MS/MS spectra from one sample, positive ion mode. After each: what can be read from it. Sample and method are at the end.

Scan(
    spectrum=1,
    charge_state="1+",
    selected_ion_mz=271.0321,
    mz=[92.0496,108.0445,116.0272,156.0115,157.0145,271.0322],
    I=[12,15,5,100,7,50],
    assignment=["C6H6N+ from *c1ccc(N)cc1","C6H6NO+","C3H6N3S+","C6H6NO2S+ from *S(=O)(=O)c1ccc(N)cc1","","C9H11N4O2S2+ (precursor)"]
)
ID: C9H10N4O2S2, seen as [M+H]+. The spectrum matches sulfamethizole, Cc1nnc(NS(=O)(=O)c2ccc(N)cc2)s1 (MSI level 2). Retention 2.2 min.

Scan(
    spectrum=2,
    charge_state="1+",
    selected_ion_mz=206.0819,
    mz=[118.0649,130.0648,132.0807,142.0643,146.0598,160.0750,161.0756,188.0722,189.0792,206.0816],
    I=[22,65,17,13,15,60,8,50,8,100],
    assignment=["C8H8N+ loss of C3H4O3","C9H8N+ loss of C2H4O3","C9H10N+ loss of C2H2O3","C10H8N+ loss of CH2O2 + H2O","C9H8NO+ loss of C2H4O2","C10H10NO+ loss of CH2O2","","C11H10NO2+ loss of H2O","","C11H12NO3+ (precursor)"]
)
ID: [M+H]+ of C11H11NO3. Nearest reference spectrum Indolelactic acid, O=C(O)C(O)Cc1c[nH]c2ccccc12; the fit is partial, so an isomer is as likely. Retention 2.6 min.

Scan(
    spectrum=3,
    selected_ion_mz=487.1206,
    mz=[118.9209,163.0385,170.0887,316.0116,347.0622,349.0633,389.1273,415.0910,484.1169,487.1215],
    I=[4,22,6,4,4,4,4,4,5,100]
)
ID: No annotation. Retention 2.7 min.

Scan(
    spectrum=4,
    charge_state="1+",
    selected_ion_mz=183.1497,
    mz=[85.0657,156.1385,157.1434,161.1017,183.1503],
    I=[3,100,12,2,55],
    assignment=["","C9H18NO+ loss of HCN","","","C10H19N2O+ (precursor)"]
)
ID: Ion C10H19N2O+, likely [M+H]+ of C10H18N2O; structure open. Retention 3.0 min.

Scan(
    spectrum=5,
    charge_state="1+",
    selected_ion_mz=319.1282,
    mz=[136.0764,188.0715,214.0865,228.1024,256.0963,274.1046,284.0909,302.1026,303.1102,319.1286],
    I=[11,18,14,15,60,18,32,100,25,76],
    assignment=["C8H10NO+","C11H10NO2+","C13H12NO2+","C14H14NO2+ loss of C2H5NO3","C15H14NO3+ loss of CH5NO2","","C16H14NO4+ loss of H2O + NH3","C16H16NO5+ loss of NH3","","C16H19N2O5+ (precursor)"]
)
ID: Composition C16H19N2O5+; not identified further. Retention 3.3 min.

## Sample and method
Source: Homo sapiens
Acquired on: impact
Study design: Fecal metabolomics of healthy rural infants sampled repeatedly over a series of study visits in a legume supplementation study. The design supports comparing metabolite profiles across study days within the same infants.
Clinical group: healthy
Extract: ethanol-water (9:1)
Method: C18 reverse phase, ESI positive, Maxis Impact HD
Material: feces
Time: day 6
Study: Malawi Legume Study
MassIVE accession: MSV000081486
